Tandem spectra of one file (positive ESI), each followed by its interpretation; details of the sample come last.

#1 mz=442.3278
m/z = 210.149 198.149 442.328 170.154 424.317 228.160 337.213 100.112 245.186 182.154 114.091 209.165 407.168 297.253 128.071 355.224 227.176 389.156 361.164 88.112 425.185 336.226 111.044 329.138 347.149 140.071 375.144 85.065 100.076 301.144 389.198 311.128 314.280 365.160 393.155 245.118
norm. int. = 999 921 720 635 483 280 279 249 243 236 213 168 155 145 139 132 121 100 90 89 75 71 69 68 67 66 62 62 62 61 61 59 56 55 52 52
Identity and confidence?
Likely formula C23H43N3O5 ([M+H]+, ion C23H44N3O5+). Retention time: 6.5 min.
Fragment ions: m/z 85.065 C5H9O+; m/z 88.112 C5H14N+; m/z 100.076 C5H10NO+; m/z 100.112 C6H14N+; m/z 111.044 C6H7O2+; m/z 114.091 C6H12NO+; m/z 128.071 C6H10NO2+; m/z 140.071 C7H10NO2+; m/z 170.154 C10H20NO+; m/z 182.154 C11H20NO+; m/z 198.149 C11H20NO2+; m/z 209.165 C12H21N2O+; m/z 210.149 C12H20NO2+; m/z 227.176 C12H23N2O2+; m/z 228.160 C12H22NO3+; m/z 245.186 C12H25N2O3+; m/z 297.253 C17H33N2O2+; m/z 314.280 C17H36N3O2+; m/z 355.224 C18H31N2O5+; m/z 424.317 C23H42N3O4+; m/z 442.328 precursor

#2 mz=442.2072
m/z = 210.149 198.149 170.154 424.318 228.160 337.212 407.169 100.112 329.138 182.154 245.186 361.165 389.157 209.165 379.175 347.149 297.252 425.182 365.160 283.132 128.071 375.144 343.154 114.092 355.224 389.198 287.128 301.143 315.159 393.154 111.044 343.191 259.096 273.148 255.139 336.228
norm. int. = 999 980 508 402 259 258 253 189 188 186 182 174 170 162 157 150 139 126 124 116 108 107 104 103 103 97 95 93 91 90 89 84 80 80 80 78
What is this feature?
Ion formula C21H32NO9+; adduct and structure open. Retention time: 6.5 min.
Fragment ions: m/z 111.044 C6H7O2+; m/z 170.154 C10H20NO+; m/z 182.154 C11H20NO+; m/z 198.149 C11H20NO2+; m/z 210.149 C12H20NO2+; m/z 228.160 C12H22NO3+; m/z 273.148 C17H21O3+; m/z 283.132 C18H19O3+; m/z 301.143 C18H21O4+; m/z 315.159 C19H23O4+; m/z 329.138 C19H21O5+; m/z 343.154 C20H23O5+; m/z 347.149 C19H23O6+; m/z 361.165 C20H25O6+; m/z 365.160 C19H25O7+; m/z 375.144 C20H23O7+; m/z 379.175 C20H27O7+; m/z 393.154 C20H25O8+; m/z 425.182 C21H29O9+

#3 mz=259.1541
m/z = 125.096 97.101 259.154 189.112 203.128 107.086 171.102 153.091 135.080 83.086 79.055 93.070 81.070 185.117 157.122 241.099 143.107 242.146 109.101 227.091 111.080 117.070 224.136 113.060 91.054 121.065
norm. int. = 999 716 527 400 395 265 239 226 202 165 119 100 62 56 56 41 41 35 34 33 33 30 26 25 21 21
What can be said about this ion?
Ion formula C13H23O5+; adduct and structure open. May be an in-source fragment. Retention time: 6.5 min.
Fragment ions: m/z 79.055 C6H7+; m/z 81.070 C6H9+; m/z 83.086 C6H11+; m/z 93.070 C7H9+; m/z 97.101 C7H13+; m/z 107.086 C8H11+; m/z 125.096 C8H13O+; m/z 135.080 C9H11O+; m/z 143.107 C8H15O2+; m/z 153.091 C9H13O2+; m/z 157.122 C9H17O2+; m/z 171.102 C9H15O3+; m/z 185.117 C10H17O3+; m/z 189.112 C9H17O4+; m/z 203.128 C10H19O4+; m/z 259.154 precursor

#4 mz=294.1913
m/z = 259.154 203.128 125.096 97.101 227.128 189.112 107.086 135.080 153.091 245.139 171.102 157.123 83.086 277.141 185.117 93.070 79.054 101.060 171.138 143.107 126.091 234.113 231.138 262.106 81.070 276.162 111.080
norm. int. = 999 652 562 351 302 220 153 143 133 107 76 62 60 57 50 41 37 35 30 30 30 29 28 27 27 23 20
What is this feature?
Likely formula C13H24O6 ([M+NH4]+, ion C13H28NO6+). Retention time: 6.6 min.
Chance of each structure for C13H24O6 [M+NH4]+: 9-O-(2,3-dihydroxypropyl) 1-O-methyl nonanedioate, COC(=O)CCCCCCCC(=O)OCC(O)CO (in silico) (0.09); COC(=O)CCCCCCCC(=O)OC(CO)CO (in silico) (0.03); not listed (0.88)
Fragment ions: m/z 83.086 C6H11+; m/z 93.070 C7H9+; m/z 97.101 C7H13+; m/z 107.086 C8H11+; m/z 125.096 C8H13O+; m/z 135.080 C9H11O+; m/z 153.091 C9H13O2+; m/z 157.123 C9H17O2+; m/z 185.117 C10H17O3+; m/z 189.112 C9H17O4+; m/z 203.128 C10H19O4+; m/z 227.128 C12H19O4+; m/z 245.139 C12H21O5+; m/z 259.154 C13H23O5+

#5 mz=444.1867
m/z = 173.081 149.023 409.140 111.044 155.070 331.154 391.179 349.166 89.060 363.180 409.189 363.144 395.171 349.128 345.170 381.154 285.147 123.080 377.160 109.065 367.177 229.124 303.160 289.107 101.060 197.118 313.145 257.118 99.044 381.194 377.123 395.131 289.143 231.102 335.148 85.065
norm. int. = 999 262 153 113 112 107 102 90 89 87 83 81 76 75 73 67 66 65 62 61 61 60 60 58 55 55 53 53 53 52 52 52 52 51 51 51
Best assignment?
Likely formula C20H26O10 ([M+NH4]+, ion C20H30NO10+). Retention time: 6.6 min.
Fragment ions: m/z 85.065 C5H9O+; m/z 89.060 C4H9O2+; m/z 99.044 C5H7O2+; m/z 101.060 C5H9O2+; m/z 109.065 C7H9O+; m/z 111.044 C6H7O2+; m/z 123.080 C8H11O+; m/z 149.023 C8H5O3+; m/z 155.070 C8H11O3+; m/z 173.081 C8H13O4+; m/z 197.118 C11H17O3+; m/z 231.102 C14H15O3+; m/z 289.143 C17H21O4+; m/z 303.160 C18H23O4+; m/z 331.154 C19H23O5+; m/z 335.148 C18H23O6+; m/z 349.128 C18H21O7+; m/z 349.166 C19H25O6+; m/z 363.144 C19H23O7+; m/z 367.177 C19H27O7+; m/z 377.123 C19H21O8+; m/z 381.154 C19H25O8+

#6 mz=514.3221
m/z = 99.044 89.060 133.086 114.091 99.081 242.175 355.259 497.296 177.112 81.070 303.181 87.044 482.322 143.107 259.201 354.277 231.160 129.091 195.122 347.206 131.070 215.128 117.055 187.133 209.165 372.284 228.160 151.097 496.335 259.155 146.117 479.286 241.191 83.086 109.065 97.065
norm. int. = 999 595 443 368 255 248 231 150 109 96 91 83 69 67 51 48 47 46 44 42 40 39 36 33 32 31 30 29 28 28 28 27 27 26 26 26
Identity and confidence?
Ion formula C23H48NO11+; adduct and structure open. Retention time: 6.6 min.
Fragment ions: m/z 81.070 C6H9+; m/z 87.044 C4H7O2+; m/z 89.060 C4H9O2+; m/z 99.044 C5H7O2+; m/z 99.081 C6H11O+; m/z 129.091 C7H13O2+; m/z 133.086 C6H13O3+; m/z 143.107 C8H15O2+; m/z 177.112 C8H17O4+; m/z 195.122 C8H19O5+; m/z 231.160 C12H23O4+; m/z 242.175 C13H24NO3+; m/z 497.296 C23H45O11+

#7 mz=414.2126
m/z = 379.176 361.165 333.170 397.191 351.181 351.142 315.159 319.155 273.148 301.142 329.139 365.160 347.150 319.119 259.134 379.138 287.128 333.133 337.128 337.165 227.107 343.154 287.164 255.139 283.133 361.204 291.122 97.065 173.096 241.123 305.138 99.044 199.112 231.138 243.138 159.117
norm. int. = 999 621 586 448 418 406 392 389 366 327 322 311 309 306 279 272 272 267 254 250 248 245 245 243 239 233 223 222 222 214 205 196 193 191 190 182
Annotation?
Likely formula C20H28O8 ([M+NH4]+, ion C20H32NO8+). Retention time: 6.6 min.
Fragment ions: m/z 97.065 C6H9O+; m/z 99.044 C5H7O2+; m/z 159.117 C12H15+; m/z 173.096 C12H13O+; m/z 199.112 C14H15O+; m/z 227.107 C15H15O2+; m/z 231.138 C15H19O2+; m/z 255.139 C17H19O2+; m/z 273.148 C17H21O3+; m/z 283.133 C18H19O3+; m/z 287.128 C17H19O4+; m/z 287.164 C18H23O3+; m/z 305.138 C17H21O5+; m/z 315.159 C19H23O4+; m/z 319.119 C17H19O6+; m/z 319.155 C18H23O5+; m/z 329.139 C19H21O5+; m/z 333.133 C18H21O6+; m/z 333.170 C19H25O5+; m/z 337.128 C17H21O7+; m/z 337.165 C18H25O6+; m/z 343.154 C20H23O5+; m/z 347.150 C19H23O6+; m/z 351.181 C19H27O6+; m/z 361.165 C20H25O6+; m/z 365.160 C19H25O7+; m/z 379.176 C20H27O7+

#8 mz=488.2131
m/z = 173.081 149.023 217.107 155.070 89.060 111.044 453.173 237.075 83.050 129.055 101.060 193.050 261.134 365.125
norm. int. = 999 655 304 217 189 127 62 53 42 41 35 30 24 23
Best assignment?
Likely formula C22H30O11 ([M+NH4]+, ion C22H34NO11+). Likely class: Carboxylic acids and derivatives. Retention time: 6.6 min.
Fragment ions: m/z 83.050 C5H7O+; m/z 89.060 C4H9O2+; m/z 111.044 C6H7O2+; m/z 129.055 C6H9O3+; m/z 149.023 C8H5O3+; m/z 155.070 C8H11O3+; m/z 173.081 C8H13O4+; m/z 217.107 C10H17O5+; m/z 237.075 C12H13O5+

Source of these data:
Source given for the study: environmental samples
Mass spectrometer: Q Exactive
Setting: coral reef
Material: reef water dissolved organic matter
Dataset: Moorea2021 Diel PearlJam Recharge
Tags: Coral reefs, DOM
